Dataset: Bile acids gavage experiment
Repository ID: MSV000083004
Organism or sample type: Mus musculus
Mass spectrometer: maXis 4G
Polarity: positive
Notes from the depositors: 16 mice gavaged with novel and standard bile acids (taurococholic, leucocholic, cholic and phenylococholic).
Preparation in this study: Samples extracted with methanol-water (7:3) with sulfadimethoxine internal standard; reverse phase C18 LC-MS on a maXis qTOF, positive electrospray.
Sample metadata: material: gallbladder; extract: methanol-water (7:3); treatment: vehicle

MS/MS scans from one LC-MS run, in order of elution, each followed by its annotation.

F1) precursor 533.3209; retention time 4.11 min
126.0213 -> 100 <C2H8NO3S+>
161.1316 -> 21 <C12H17+>
208.0628 -> 34 <C7H14NO4S+>
319.2392 -> 31
335.2364 -> 27
337.2509 -> 75
355.2581 -> 37
462.2668 -> 91 <C26H40NO4S+>
463.2693 -> 24
480.2769 -> 32 <C26H42NO5S+>
ID: Level 3: C26H45NO7S | [M+NH4]+ | Taurocholic acid or isomer | CC(CCC(=O)NCCS(=O)(=O)O)C1CCC2C3C(O)CC4CC(O)CCC4(C)C3CC(O)C12C

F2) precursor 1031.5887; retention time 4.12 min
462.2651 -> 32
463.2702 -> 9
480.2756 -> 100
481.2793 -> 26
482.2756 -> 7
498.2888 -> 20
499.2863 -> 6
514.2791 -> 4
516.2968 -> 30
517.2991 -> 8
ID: Ion formula C52H91N2O14S2+; adduct and structure open. (p = 1.00)

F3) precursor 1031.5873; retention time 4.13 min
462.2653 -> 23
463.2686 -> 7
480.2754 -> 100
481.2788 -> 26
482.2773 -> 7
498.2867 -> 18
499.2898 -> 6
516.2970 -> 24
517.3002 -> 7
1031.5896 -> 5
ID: Ion formula C52H91N2O14S2+; adduct and structure open. Class: Steroids and steroid derivatives. (p = 1.00)

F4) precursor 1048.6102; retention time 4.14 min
480.2775 -> 93
481.2834 -> 28
498.2899 -> 21
514.2841 -> 20
516.2960 -> 100
517.2993 -> 37
538.2779 -> 26
1031.5934 -> 69 <C52H91N2O14S2+>
1032.5947 -> 47 <C52H92N2O14S2+•>
1033.6008 -> 17
ID: Ion formula C52H94N3O14S2+; adduct and structure open. Another ion of the same compound would help confirm this. (p = 0.96)

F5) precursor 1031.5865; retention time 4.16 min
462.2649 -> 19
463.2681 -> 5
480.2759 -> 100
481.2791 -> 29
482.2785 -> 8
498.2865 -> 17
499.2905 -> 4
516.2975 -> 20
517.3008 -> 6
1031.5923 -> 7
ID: Ion formula C52H91N2O14S2+; adduct and structure open. (p = 1.00)

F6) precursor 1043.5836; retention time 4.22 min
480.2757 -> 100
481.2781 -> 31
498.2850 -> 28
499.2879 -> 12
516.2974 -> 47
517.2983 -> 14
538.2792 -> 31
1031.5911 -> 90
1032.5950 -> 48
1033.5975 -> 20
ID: Unassigned.

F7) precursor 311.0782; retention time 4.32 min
92.0515 -> 40
108.0448 -> 94 <C6H6NO+>
110.0601 -> 9 <C6H8NO+>
141.0546 -> 10 <C7H9O3+>
154.0614 -> 28 <C6H8N3O2+>
155.0655 -> 13
156.0096 -> 15 <C4H4N4OS+•>
156.0770 -> 100 <C6H10N3O2+>
173.0555 -> 26 <C6H9N2O4+>
245.1038 -> 8 <C12H13N4O2+>
ID: C12H14N4O4S, seen as [M+H]+. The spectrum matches Sulfadimethoxine, COc1cc(NS(=O)(=O)c2ccc(N)cc2)nc(OC)n1 (MSI level 2). The spectrum does not separate it from Sulfadoxine (COc1ncnc(NS(=O)(=O)c2ccc(N)cc2)c1OC).

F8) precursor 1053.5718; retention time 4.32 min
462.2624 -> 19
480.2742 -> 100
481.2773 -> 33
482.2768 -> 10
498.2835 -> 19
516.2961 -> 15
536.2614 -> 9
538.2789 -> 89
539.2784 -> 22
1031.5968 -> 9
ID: Ion formula C52H90N2NaO14S2+; adduct and structure open. (p = 1.00)

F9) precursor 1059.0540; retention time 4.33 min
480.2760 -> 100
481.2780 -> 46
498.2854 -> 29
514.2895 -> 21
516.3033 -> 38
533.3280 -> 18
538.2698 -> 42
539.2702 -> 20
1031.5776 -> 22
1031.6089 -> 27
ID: No confident match or formula.

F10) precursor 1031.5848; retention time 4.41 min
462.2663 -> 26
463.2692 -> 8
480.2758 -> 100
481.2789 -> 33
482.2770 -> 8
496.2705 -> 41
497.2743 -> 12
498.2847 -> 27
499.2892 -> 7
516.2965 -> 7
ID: Ion formula C52H91N2O14S2+; adduct and structure open. (p = 1.00)

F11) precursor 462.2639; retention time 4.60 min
126.0224 -> 100 <C2H8NO3S+>
147.1161 -> 36 <C11H15+>
185.1316 -> 40 <C14H17+>
199.1485 -> 46 <C15H19+>
208.0621 -> 47 <C7H14NO4S+>
209.1302 -> 43
213.1635 -> 33 <C16H21+>
227.1416 -> 36 <C16H19O+>
337.2497 -> 61 <C24H33O+>
462.2649 -> 37 <C26H40NO4S+ (precursor)>
ID: Level 3: related to the [M+H-2H2O]+ ion of Taurodeoxycholic acid, CC(CCC(=O)NCCS(=O)(=O)O)C1CCC2C3CCC4CC(O)CCC4(C)C3CC(O)C12C, with -H2 (-2.0157 Da). Ion formula C26H40NO4S+. The scaffold is a hypothesis.

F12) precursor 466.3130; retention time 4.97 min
159.1177 -> 57
185.1325 -> 42 <C14H17+>
199.1481 -> 62 <C15H19+>
209.1315 -> 84 <C16H17+>
213.1625 -> 53 <C16H21+>
225.1621 -> 40 <C17H21+>
227.1416 -> 57 <C16H19O+>
319.2412 -> 80 <C24H31+>
337.2508 -> 100 <C24H33O+>
412.2830 -> 99 <C26H38NO3+>
ID: C26H43NO6, [M+H]+: glycocholic acid or an isomer (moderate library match). CC(CCC(=O)NCC(=O)O)C1CCC2C3C(O)CC4CC(O)CCC4(C)C3CC(O)C12C

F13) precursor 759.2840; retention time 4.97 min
297.1220 -> 28 <C17H17N2O3+>
298.1249 -> 15 <C9H20N3O8+>
299.1392 -> 5 <C17H19N2O3+>
431.2852 -> 5
462.2695 -> 7
538.2745 -> 6
583.2537 -> 100 <C33H35N4O6+>
584.2573 -> 51 <C30H38N3O9+>
585.2715 -> 12
759.2794 -> 14 <C39H43N4O12+ (precursor)>
ID: Ion C39H43N4O12+, likely [M+H]+ of C39H42N4O12; structure open. (p = 0.91)

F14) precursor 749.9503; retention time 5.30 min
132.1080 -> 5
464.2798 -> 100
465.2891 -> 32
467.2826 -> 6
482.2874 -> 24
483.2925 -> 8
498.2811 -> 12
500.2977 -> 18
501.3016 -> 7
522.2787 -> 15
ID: Unknown.

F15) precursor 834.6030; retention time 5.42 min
355.2626 -> 74 <C24H35O2+>
356.2663 -> 10
373.2731 -> 100 <C24H37O3+>
374.2770 -> 13
375.2821 -> 6
391.2821 -> 12 <C24H39O4+>
392.2831 -> 7
426.3219 -> 39 <C24H44NO5+>
427.3239 -> 13
429.1853 -> 4
ID: Ion formula C48H84NO10+; adduct and structure open. Class: Steroids and steroid derivatives. (p = 0.97)

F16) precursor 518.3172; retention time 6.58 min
86.0974 -> 5
104.1075 -> 50 <C5H14NO+>
146.9816 -> 41 <C2H5NaO4P+>
184.0735 -> 14
313.2741 -> 38 <C19H37O3+>
314.2770 -> 7
415.2202 -> 5 <C19H37NaO6P+>
459.2453 -> 100 <C21H41NaO7P+>
460.2479 -> 16
518.3157 -> 7 <C24H50NNaO7P+ (precursor)>
ID: C24H50NO7P, [M+Na]+: LPC 16:0 or an isomer (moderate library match).

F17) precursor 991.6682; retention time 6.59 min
104.1087 -> 9
184.0728 -> 7 <C5H15NO4P+>
496.3367 -> 100 <C24H51NO7P+>
497.3399 -> 29
498.3451 -> 5
518.3194 -> 5
991.6747 -> 19 <C48H101N2O14P2+ (precursor)>
ID: Ion formula C48H101N2O14P2+; adduct and structure open. Class: Glycerophospholipids. (p = 0.98)

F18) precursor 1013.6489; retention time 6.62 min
104.1078 -> 35 <C5H14NO+>
459.2357 -> 7
460.2463 -> 5
496.3427 -> 16
518.3184 -> 100
519.3235 -> 22
520.3248 -> 5
1013.6637 -> 15 <C48H100N2NaO14P2+ (precursor)>
ID: Ion formula C48H100N2NaO14P2+; adduct and structure open. Class: Glycerophospholipids. (p = 0.99)

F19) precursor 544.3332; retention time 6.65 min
95.0893 -> 5
104.1081 -> 20
146.9822 -> 70 <C2H5NaO4P+>
164.9898 -> 8
184.0723 -> 100
258.1087 -> 5
339.2881 -> 32
340.2904 -> 8
485.2639 -> 18 <C23H43NaO7P+>
486.2671 -> 8
ID: Ion formula C26H52NNaO7P+; adduct and structure open. (p = 0.95)

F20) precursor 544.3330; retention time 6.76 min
86.0979 -> 7
104.1079 -> 76
146.9812 -> 40 <C2H5NaO4P+>
184.0737 -> 13
339.2876 -> 32
340.2907 -> 6
485.2629 -> 100 <C23H43NaO7P+>
486.2657 -> 30
487.2798 -> 5 <C23H45NaO7P+>
544.3338 -> 8 <C26H52NNaO7P+ (precursor)>
ID: Ion C26H52NNaO7P+, likely [M+Na]+ of C26H52NO7P; structure open. Class: Glycerophospholipids. (p = 0.96)

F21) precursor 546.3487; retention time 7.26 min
86.0973 -> 4 <C5H12N+>
104.1068 -> 54 <C5H14NO+>
146.9814 -> 41 <C2H5NaO4P+>
341.3052 -> 19 <C21H41O3+>
487.2780 -> 100 <C23H45NaO7P+>
488.2839 -> 25
546.3528 -> 9 <C26H54NNaO7P+ (precursor)>
ID: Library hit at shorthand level: LPC 18:0 | C26H54NO7P | [M+Na]+.

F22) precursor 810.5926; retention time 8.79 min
146.9810 -> 68 <C2H5NaO4P+>
184.0722 -> 100
605.5458 -> 11
627.5294 -> 19
629.4741 -> 16
749.4996 -> 11
751.5232 -> 20 <C41H77NaO8P+>
753.4598 -> 14
808.5789 -> 12
810.5953 -> 35 <C44H86NNaO8P+ (precursor)>
ID: Ion formula C44H86NNaO8P+; adduct and structure open. Class: Glycerophospholipids. (p = 0.95)

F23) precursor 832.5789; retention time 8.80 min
133.0868 -> 10
146.9821 -> 55
177.1089 -> 9
184.0736 -> 100 <C5H15NO4P+>
184.8879 -> 9
649.5103 -> 32
650.4988 -> 13
655.4978 -> 13
773.5193 -> 13
832.5786 -> 37 <C48H83NO8P+ (precursor)>
ID: Lipid PC 40:7 (C48H82NO8P, [M+H]+); chains and positions are not fixed. (p = 0.91)

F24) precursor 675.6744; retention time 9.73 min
97.1014 -> 5 <C7H13+>
135.1163 -> 12 <C10H15+>
139.1136 -> 5
198.1849 -> 5 <C12H24NO+>
240.2332 -> 5 <C15H30NO+>
303.3045 -> 17 <C22H39+>
321.3140 -> 29 <C22H41O+>
322.3193 -> 4
338.3410 -> 100 <C22H44NO+>
339.3420 -> 23
ID: Ion formula C44H87N2O2+; adduct and structure open. (p = 0.99)
